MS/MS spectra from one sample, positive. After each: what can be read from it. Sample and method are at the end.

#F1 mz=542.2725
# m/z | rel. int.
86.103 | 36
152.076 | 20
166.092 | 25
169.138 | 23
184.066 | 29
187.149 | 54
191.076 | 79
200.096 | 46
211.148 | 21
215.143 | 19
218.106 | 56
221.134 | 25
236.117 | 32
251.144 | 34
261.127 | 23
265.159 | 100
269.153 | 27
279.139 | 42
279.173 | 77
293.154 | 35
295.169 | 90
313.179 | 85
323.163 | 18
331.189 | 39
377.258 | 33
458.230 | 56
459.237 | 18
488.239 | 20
Likely formula C25H39N3O10 ([M+H]+, ion C25H40N3O10+). Class: Carboxylic acids and derivatives. Eluted at 3.4 min.
Possible structures for C25H39N3O10 [M+H]+ (probability): CC(C)CC(NC(=O)C(NCC(=O)C(O)C(O)C(O)CO)C(C)O)C(=O)NC(Cc1ccccc1)C(=O)O (in silico), p=0.18; CCC(C)C(NC(=O)C(NCC(=O)C(O)C(O)C(O)CO)C(C)O)C(=O)NC(Cc1ccccc1)C(=O)O (in silico), p=0.03; none of these, p=0.79

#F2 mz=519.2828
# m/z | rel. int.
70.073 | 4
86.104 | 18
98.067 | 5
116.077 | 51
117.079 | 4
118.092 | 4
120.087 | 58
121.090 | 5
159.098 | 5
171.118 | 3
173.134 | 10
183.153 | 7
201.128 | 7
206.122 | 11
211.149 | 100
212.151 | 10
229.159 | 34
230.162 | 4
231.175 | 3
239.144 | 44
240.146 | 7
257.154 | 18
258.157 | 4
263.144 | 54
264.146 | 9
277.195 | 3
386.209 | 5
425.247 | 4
Likely formula C26H38N4O7 ([M+H]+, ion C26H39N4O7+). Class: Carboxylic acids and derivatives. Eluted at 3.6 min.

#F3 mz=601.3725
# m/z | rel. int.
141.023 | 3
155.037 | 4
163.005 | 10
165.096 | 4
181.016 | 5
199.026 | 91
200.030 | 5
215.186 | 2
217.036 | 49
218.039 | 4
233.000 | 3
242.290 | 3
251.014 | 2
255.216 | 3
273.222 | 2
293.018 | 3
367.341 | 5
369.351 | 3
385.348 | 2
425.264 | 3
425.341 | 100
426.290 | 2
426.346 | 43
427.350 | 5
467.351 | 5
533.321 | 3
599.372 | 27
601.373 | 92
The ion is C33H54NaO8+. Class: Steroids and steroid derivatives. Another ion of the same compound would help confirm this. Eluted at 6.9 min.

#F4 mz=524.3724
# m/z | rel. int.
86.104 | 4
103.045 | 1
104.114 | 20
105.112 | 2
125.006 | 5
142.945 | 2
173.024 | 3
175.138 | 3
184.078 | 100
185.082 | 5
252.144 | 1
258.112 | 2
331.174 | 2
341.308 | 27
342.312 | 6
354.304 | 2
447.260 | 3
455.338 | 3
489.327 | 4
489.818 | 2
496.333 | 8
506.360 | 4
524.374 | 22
The ion is C26H55NO7P+. Class: Glycerophospholipids. Eluted at 7.4 min.

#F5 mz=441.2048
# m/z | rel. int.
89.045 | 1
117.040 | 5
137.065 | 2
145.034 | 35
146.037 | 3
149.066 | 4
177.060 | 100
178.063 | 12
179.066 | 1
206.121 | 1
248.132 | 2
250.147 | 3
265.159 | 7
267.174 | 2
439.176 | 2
C24H28N2O6, seen as [M+H]+; assigned to Diferuloyl putrescine, COc1cc(C=CC(=O)NCCCCNC(=O)C=Cc2ccc(O)c(OC)c2)ccc1O. Class: Cinnamic acids and derivatives. Eluted at 4.3 min.
Possible structures for C24H28N2O6 [M+H]+ (probability): Diferuloyl putrescine, COc1cc(C=CC(=O)NCCCCNC(=O)C=Cc2ccc(O)c(OC)c2)ccc1O, p=0.93; none of these, p=0.07

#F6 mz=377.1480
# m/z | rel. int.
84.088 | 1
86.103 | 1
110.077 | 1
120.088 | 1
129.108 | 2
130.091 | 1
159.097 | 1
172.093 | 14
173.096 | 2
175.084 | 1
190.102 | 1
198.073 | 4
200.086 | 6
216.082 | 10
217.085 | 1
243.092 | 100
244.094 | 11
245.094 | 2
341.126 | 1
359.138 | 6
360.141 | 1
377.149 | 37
C17H20N4O6, seen as [M+H]+; assigned to Riboflavin, Cc1cc2nc3c(=O)[nH]c(=O)nc-3n(CC(O)C(O)C(O)CO)c2cc1C. Class: Pteridines and derivatives. Eluted at 3.1 min.
Possible structures for C17H20N4O6 [M+H]+ (probability): Riboflavin, Cc1cc2nc3c(=O)[nH]c(=O)nc-3n(CC(O)C(O)C(O)CO)c2cc1C, p=0.95; none of these, p=0.05

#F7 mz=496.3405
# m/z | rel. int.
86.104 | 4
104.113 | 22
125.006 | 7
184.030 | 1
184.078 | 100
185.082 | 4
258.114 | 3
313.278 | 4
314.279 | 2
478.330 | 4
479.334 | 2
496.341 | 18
The ion is C24H51NO7P+. Class: Glycerophospholipids. Eluted at 6.7 min.

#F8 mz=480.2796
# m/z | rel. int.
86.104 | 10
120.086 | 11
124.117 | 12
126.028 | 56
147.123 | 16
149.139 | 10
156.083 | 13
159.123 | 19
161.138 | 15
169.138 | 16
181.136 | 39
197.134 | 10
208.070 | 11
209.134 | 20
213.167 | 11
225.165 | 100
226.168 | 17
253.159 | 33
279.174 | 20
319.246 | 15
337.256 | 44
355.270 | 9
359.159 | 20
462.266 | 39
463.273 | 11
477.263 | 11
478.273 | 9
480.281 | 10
The ion is C26H42NO5S+. Class: Steroids and steroid derivatives. Eluted at 4.3 min.

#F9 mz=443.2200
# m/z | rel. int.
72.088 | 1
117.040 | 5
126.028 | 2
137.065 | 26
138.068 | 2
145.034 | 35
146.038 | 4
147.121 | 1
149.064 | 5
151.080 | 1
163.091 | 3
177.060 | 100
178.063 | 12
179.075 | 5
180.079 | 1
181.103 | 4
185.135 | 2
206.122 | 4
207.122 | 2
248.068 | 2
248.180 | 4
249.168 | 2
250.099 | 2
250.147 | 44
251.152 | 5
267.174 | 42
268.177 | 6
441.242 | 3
The ion is C24H31N2O6+. Class: Cinnamic acids and derivatives. Eluted at 4.2 min.

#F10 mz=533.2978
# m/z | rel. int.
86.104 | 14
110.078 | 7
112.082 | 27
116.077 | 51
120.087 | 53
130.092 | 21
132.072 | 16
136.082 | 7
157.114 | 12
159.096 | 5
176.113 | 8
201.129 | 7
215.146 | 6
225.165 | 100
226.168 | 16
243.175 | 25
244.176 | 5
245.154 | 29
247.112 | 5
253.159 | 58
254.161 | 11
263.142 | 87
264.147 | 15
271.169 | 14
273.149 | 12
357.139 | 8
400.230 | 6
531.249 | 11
Likely formula C27H40N4O7 ([M+H]+, ion C27H41N4O7+). Eluted at 3.7 min.

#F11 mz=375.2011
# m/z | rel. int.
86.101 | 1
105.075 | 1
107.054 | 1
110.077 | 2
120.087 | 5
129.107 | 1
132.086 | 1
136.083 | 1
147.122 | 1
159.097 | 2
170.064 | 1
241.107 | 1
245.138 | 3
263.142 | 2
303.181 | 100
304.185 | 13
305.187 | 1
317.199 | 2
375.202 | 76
Likely formula C16H32O8 ([M+Na]+, ion C16H32NaO8+). Class: Carboxylic acids and derivatives. Eluted at 3.9 min.
Possible structures for C16H32O8 [M+Na]+ (probability): CCCOCCOCCOCCOCCOCCOCCC(=O)O, p=0.10; CC(C)OCCOCCOCCOCCOCCOCCC(=O)O, p=0.08; none of these, p=0.82

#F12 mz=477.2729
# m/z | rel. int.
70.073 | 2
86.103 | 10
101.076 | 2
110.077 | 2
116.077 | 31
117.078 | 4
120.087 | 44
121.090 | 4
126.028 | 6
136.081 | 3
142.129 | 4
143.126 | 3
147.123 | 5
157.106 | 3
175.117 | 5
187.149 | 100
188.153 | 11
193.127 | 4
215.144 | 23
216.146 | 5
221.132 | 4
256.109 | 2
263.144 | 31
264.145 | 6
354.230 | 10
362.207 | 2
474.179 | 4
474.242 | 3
Likely formula C24H36N4O6 ([M+H]+, ion C24H37N4O6+). Class: Polypeptides. Eluted at 3.7 min.
Possible structures for C24H36N4O6 [M+H]+ (probability): CCC(C)C(NC(=O)C(N)C(C)O)C(=O)NC(Cc1ccccc1)C(=O)N1CCCC1C(=O)O (in silico), p=0.13; CC(C)CC(NC(=O)C(N)C(C)O)C(=O)NC(Cc1ccccc1)C(=O)N1CCCC1C(=O)O (in silico), p=0.08; none of these, p=0.79

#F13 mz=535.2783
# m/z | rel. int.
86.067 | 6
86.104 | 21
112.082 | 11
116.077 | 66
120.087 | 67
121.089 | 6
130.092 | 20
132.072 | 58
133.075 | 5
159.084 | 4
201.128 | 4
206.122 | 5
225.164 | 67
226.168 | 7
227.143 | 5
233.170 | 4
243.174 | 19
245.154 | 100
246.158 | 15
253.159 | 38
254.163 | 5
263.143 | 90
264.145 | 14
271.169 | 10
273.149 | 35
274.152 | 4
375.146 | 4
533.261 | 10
Likely formula C26H38N4O8 ([M+H]+, ion C26H39N4O8+). Class: Polypeptides. Eluted at 3.7 min.

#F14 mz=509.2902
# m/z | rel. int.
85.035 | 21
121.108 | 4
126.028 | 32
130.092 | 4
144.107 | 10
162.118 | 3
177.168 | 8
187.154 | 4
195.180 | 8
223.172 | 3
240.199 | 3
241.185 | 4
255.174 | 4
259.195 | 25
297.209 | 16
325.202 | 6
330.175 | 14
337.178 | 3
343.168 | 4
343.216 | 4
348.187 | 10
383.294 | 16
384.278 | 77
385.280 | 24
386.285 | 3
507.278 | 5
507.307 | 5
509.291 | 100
Likely formula C23H44N2O8S ([M+H]+, ion C23H45N2O8S+). Class: Fatty Acyls. Eluted at 4.4 min.
Possible structures for C23H44N2O8S [M+H]+ (probability): C[N+](C)(C)CC(CC(=O)[O-])OC(=O)CCCCCCCCCCCCC(=O)NCCS(=O)(=O)O (in silico), p=0.22; none of these, p=0.78

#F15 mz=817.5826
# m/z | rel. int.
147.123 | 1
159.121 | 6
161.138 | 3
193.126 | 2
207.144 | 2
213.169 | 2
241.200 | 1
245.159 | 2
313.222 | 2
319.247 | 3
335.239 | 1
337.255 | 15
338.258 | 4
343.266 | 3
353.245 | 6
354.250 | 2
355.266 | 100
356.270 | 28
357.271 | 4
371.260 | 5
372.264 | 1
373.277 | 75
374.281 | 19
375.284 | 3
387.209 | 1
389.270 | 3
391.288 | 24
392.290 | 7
Tentative composition C48H81O10+. Eluted at 5.2 min.
Possible structures for C24H40O5 [2M+H]+ (probability): cholic acid, CC(CCC(=O)O)C1CCC2C3C(O)CC4CC(O)CCC4(C)C3CC(O)C12C, p=0.30; none of these, p=0.70

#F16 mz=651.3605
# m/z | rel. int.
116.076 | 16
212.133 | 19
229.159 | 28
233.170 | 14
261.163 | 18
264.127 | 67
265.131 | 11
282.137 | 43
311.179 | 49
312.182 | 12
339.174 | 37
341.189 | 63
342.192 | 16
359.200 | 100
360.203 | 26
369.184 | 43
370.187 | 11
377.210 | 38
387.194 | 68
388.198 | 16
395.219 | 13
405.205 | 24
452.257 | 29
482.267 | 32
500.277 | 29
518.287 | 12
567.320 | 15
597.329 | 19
Likely formula C32H50N4O10 ([M+H]+, ion C32H51N4O10+). Class: Carboxylic acids and derivatives. Eluted at 4.0 min.
Possible structures for C32H50N4O10 [M+H]+ (probability): CC(C)CC(NC(=O)C(Cc1ccccc1)NCC(=O)C(O)C(O)C(O)CO)C(=O)NC(CC(C)C)C(=O)N1CCCC1C(=O)O (in silico), p=0.18; none of these, p=0.82

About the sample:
Sample origin: Mus musculus
MS platform: impact
This injection: latitude and longitude as deposited: 32.84 N, 117.26 W; health: Chagas disease (infected); time: day 10 post-infection; infection phase: post; material: feces; treatment: Trypanosoma cruzi infection (CL+Luc); extract: 50% methanol; method: LC-MS C18 positive ESI, maXis Impact
Tags: Chagas, fecal, Trypanosoma cruzi
